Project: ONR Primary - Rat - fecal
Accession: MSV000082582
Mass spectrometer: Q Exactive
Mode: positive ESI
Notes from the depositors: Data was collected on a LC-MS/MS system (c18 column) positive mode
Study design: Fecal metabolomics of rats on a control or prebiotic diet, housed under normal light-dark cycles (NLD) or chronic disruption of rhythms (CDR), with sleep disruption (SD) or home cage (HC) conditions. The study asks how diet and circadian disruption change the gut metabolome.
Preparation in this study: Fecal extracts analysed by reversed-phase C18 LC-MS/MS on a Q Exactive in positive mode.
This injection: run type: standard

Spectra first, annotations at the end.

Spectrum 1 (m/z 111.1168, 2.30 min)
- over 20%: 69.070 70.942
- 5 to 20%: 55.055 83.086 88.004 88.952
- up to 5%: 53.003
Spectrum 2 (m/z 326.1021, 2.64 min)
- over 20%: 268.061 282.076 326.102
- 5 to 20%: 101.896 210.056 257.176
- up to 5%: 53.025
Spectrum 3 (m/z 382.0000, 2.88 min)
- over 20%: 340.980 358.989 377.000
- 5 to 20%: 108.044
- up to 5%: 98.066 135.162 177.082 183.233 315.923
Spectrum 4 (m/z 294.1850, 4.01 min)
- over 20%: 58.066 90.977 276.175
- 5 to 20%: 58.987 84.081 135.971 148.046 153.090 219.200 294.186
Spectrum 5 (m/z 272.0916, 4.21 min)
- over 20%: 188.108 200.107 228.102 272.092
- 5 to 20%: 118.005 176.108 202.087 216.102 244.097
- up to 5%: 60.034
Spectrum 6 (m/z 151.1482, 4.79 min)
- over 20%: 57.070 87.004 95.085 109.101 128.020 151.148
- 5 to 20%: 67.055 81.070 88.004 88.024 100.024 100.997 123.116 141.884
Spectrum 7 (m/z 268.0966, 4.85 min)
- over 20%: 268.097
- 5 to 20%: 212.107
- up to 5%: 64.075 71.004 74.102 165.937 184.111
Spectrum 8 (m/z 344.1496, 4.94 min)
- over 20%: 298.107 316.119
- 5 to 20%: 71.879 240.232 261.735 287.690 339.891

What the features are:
1 (111.1168): Ion formula C8H15+; adduct and structure open. (p = 1.00).
Peak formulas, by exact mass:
- m/z 83.086 C6H11+ (loss of C2H4)
- m/z 69.070 C5H9+ (loss of C3H6)
- m/z 55.055 C4H7+ (loss of C4H8)
2 (326.1021): Ion formula C18H16NO5+; adduct and structure open. (p = 0.98).
Peak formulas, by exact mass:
- m/z 326.102 precursor
- m/z 282.076 C16H12NO4+ (loss of C2H4O)
- m/z 268.061 C15H10NO4+ (loss of C3H6O)
- m/z 210.056 C13H8NO2+
3 (382.0000): No annotation.
4 (294.1850): C20H24NO+; most likely C20H23NO as [M+H]+. No structure assigned. Likely class: Dibenzocycloheptenes. (p = 0.95).
Structure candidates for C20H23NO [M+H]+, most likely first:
- E-10-Hydroxyamitriptyline, CN(C)CCC=C1c2ccccc2CC(O)c2ccccc21 0.30
- CN(C)CCCC1(O)c2ccccc2C=Cc2ccccc21 0.14
- CN(C)CCCC1(O)C=c2ccccc2=Cc2ccccc21 0.06
- none of these 0.50
Peak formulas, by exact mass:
- m/z 294.186 precursor
- m/z 276.175 C20H22N+ (loss of H2O)
- m/z 84.081 C5H10N+
- m/z 58.066 C3H8N+
5 (272.0916): Ion formula C15H14NO4+; adduct and structure open. (p = 0.99).
Peak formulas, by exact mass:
- m/z 272.092 precursor
- m/z 244.097 C14H14NO3+ (loss of CO)
- m/z 228.102 C14H14NO2+ (loss of CO2)
- m/z 216.102 C13H14NO2+ (loss of C2O2)
- m/z 202.087 C12H12NO2+ (loss of C3H2O2)
- m/z 200.107 C13H14NO+ (loss of C2O3)
- m/z 188.108 C12H14NO+ (loss of C3O3)
6 (151.1482): Ion formula C11H19+; adduct and structure open.
Peak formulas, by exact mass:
- m/z 151.148 precursor
- m/z 123.116 C9H15+ (loss of C2H4)
- m/z 109.101 C8H13+ (loss of C3H6)
- m/z 95.085 C7H11+ (loss of C4H8)
- m/z 81.070 C6H9+ (loss of C5H10)
- m/z 67.055 C5H7+ (loss of C6H12)
- m/z 57.070 C4H9+ (loss of C7H10)
7 (268.0966): Ion formula C16H14NO3+; adduct and structure open.
Structure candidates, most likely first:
- Coumarin 343, O=C(O)c1cc2cc3c4c(c2oc1=O)CCCN4CCC3 as [M+H-H2O]+ 0.30
- 1-(4-methoxyphenyl)-4-phenylazetidine-2,3-dione, COc1ccc(N2C(=O)C(=O)C2c2ccccc2)cc1 as [M+H]+ 0.04
- none of these 0.66
Peak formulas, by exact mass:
- m/z 268.097 precursor
- m/z 212.107 C14H14NO+ (loss of C2O2)
- m/z 184.111 C13H14N+ (loss of C3O3)
8 (344.1496): C19H22NO5+; most likely C19H21NO5 as [M+H]+. No structure assigned.
Peak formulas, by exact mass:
- m/z 316.119 C17H18NO5+ (loss of C2H4)
- m/z 298.107 C17H16NO4+ (loss of C2H6O)
